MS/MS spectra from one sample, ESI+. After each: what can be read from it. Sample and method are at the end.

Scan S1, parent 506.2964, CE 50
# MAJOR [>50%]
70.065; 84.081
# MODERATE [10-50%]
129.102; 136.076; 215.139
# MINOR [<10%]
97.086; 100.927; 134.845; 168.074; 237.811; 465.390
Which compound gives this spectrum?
Likely formula C25H39N5O6 ([M+H]+, ion C25H40N5O6+). (p = 0.98). Retention time: 9.7 min.
Annotated peaks: m/z 70.065 C4H8N+; m/z 84.081 C5H10N+; m/z 129.102 C6H13N2O+; m/z 136.076 C8H10NO+; m/z 215.139 C10H19N2O3+
Structure candidates for C25H39N5O6 [M+H]+, most likely first: CC(C)C(NC(=O)C1CCCN1C(=O)C(Cc1ccc(O)cc1)NC(=O)C(N)CCCCN)C(=O)O (in silico) 0.10; CC(C)C(NC(=O)C1CCCN1C(=O)C(CCCCN)NC(=O)C(N)Cc1ccc(O)cc1)C(=O)O (in silico) 0.06; something else 0.84

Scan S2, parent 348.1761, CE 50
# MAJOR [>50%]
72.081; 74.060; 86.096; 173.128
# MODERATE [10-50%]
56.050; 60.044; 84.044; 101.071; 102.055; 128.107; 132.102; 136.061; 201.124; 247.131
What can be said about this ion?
Likely formula C14H25N3O7 ([M+H]+, ion C14H26N3O7+). (p = 0.97). Retention time: 9.7 min.
Annotated peaks: m/z 56.050 C3H6N+; m/z 60.044 C2H6NO+; m/z 72.081 C4H10N+; m/z 74.060 C3H8NO+; m/z 84.044 C4H6NO+; m/z 86.096 C5H12N+; m/z 101.071 C4H9N2O+; m/z 102.055 C4H8NO2+; m/z 128.107 C7H14NO+; m/z 132.102 C6H14NO2+; m/z 136.061 C4H10NO4+; m/z 173.128 C8H17N2O2+; m/z 201.124 C9H17N2O3+; m/z 247.131 C13H17N3O2+•

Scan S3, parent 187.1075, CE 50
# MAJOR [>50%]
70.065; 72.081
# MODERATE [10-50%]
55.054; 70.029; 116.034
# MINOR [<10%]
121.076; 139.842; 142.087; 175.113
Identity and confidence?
The ion is C8H15N2O3+. Class: Carboxylic acids and derivatives. (p = 1.00). Retention time: 9.7 min.
Annotated peaks: m/z 55.054 C4H7+; m/z 70.029 C3H4NO+; m/z 70.065 C4H8N+; m/z 72.081 C4H10N+; m/z 116.034 C4H6NO3+; m/z 121.076 C7H9N2+; m/z 142.087 C7H12NO2+

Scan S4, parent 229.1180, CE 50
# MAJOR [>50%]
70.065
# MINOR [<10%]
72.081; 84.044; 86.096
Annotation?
Likely formula C10H16N2O4 ([M+H]+, ion C10H17N2O4+). Class: Carboxylic acids and derivatives. (p = 0.95). Retention time: 9.7 min.
Annotated peaks: m/z 70.065 C4H8N+; m/z 72.081 C4H10N+; m/z 84.044 C4H6NO+

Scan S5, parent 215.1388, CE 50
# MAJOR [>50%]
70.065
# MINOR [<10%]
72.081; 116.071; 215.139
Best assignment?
The ion is C10H19N2O3+. (p = 1.00). Retention time: 9.7 min.
Annotated peaks: m/z 70.065 C4H8N+; m/z 215.139 C10H19N2O3+ (precursor)

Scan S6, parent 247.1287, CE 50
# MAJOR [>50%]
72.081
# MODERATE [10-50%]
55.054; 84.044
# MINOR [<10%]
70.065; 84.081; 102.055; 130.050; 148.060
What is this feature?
Likely formula C10H18N2O5 ([M+H]+, ion C10H19N2O5+). (p = 1.00). Retention time: 9.7 min.
Annotated peaks: m/z 55.054 C4H7+; m/z 70.065 C4H8N+; m/z 72.081 C4H10N+; m/z 84.044 C4H6NO+; m/z 84.081 C5H10N+; m/z 130.050 C5H8NO3+; m/z 148.060 C5H10NO4+
Structure candidates for C10H18N2O5 [M+H]+, most likely first: Val-Glu, CC(C)C(N)C(=O)NC(CCC(=O)O)C(=O)O 0.30; gamma-glutamylvaline, CC(C)C(NC(=O)CCC(N)C(=O)O)C(=O)O 0.07; something else 0.63

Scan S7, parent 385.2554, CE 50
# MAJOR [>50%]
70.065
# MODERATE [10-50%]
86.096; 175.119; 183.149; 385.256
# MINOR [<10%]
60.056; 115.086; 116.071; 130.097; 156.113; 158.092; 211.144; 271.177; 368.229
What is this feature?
Likely formula C17H32N6O4 ([M+H]+, ion C17H33N6O4+). (p = 1.00). Retention time: 9.7 min.
Annotated peaks: m/z 70.065 C4H8N+; m/z 86.096 C5H12N+; m/z 116.071 C5H10NO2+; m/z 158.092 C6H12N3O2+; m/z 175.119 C6H15N4O2+; m/z 183.149 C10H19N2O+; m/z 385.256 C17H33N6O4+ (precursor)
Structure candidates for C17H32N6O4 [M+H]+, most likely first: prolylisoleucylarginine, CCC(C)C(NC(=O)C1CCCN1)C(=O)NC(CCCN=C(N)N)C(=O)O 0.34; Pro-Leu-Arg, CC(C)CC(NC(=O)C1CCCN1)C(=O)NC(CCCN=C(N)N)C(=O)O 0.05; something else 0.61

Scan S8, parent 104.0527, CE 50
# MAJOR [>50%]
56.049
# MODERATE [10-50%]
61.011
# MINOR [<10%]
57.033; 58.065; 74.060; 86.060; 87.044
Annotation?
The ion is C4H10NS+. May be an in-source fragment. (p = 1.00). Retention time: 9.7 min.
Annotated peaks: m/z 56.049 C3H6N+; m/z 58.065 C3H8N+; m/z 61.011 C2H5S+

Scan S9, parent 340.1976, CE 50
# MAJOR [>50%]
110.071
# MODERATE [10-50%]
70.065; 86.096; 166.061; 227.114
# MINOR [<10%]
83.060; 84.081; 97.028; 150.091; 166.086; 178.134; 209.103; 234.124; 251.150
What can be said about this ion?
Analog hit: Histidinyl-Isoleucine | CCC(C)C(NC(=O)C(N)Cc1c[nH]cn1)C(=O)O | [M+H]+ | delta +71.0371 | +C3H5NO. Ion C15H26N5O4+, neutral C15H25N5O4. The formula is firmer than the structure. Retention time: 9.7 min.
Annotated peaks: m/z 70.065 C4H8N+; m/z 83.060 C4H7N2+; m/z 84.081 C5H10N+; m/z 86.096 C5H12N+; m/z 110.071 C5H8N3+; m/z 166.061 C7H8N3O2+; m/z 178.134 C10H16N3+; m/z 209.103 C9H13N4O2+; m/z 227.114 C9H15N4O3+; m/z 251.150 C12H19N4O2+

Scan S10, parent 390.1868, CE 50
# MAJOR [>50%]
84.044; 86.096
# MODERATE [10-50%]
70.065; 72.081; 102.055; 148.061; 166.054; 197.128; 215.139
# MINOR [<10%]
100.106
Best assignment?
Likely formula C16H27N3O8 ([M+H]+, ion C16H28N3O8+). Class: Carboxylic acids and derivatives. (p = 0.99). Retention time: 9.7 min.
Annotated peaks: m/z 70.065 C4H8N+; m/z 72.081 C4H10N+; m/z 84.044 C4H6NO+; m/z 86.096 C5H12N+; m/z 102.055 C4H8NO2+; m/z 148.061 C5H10NO4+; m/z 197.128 C10H17N2O2+; m/z 215.139 C10H19N2O3+
Structure candidates for C16H27N3O8 [M+H]+, most likely first: Leu-Glu-Glu, CC(C)CC(N)C(=O)NC(CCC(=O)O)C(=O)NC(CCC(=O)O)C(=O)O 0.12; Ile-Glu-Glu, CCC(C)C(N)C(=O)NC(CCC(=O)O)C(=O)NC(CCC(=O)O)C(=O)O 0.10; something else 0.78

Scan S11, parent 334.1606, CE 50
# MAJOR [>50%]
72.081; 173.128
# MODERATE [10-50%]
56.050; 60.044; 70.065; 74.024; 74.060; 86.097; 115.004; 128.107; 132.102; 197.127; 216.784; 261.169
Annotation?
Likely formula C13H23N3O7 ([M+H]+, ion C13H24N3O7+). (p = 0.96). Retention time: 9.7 min.
Annotated peaks: m/z 56.050 C3H6N+; m/z 60.044 C2H6NO+; m/z 70.065 C4H8N+; m/z 72.081 C4H10N+; m/z 74.024 C2H4NO2+; m/z 74.060 C3H8NO+; m/z 86.097 C5H12N+; m/z 128.107 C7H14NO+; m/z 132.102 C6H14NO2+; m/z 173.128 C8H17N2O2+

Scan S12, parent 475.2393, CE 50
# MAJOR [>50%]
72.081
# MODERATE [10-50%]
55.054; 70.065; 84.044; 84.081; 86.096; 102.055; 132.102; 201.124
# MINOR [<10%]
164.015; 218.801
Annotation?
The ion is C20H35N4O9+. (p = 1.00). Retention time: 9.7 min.
Annotated peaks: m/z 55.054 C4H7+; m/z 70.065 C4H8N+; m/z 72.081 C4H10N+; m/z 84.044 C4H6NO+; m/z 84.081 C5H10N+; m/z 86.096 C5H12N+; m/z 102.055 C4H8NO2+; m/z 132.102 C6H14NO2+; m/z 201.124 C9H17N2O3+

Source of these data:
Sample origin: Escherichia coli
Acquired on: Thermo Orbitrap Exploris 240
Strain: clinical isolate
Material: culture supernatant
Dose: 4x MIC
Time: 0 h
Project: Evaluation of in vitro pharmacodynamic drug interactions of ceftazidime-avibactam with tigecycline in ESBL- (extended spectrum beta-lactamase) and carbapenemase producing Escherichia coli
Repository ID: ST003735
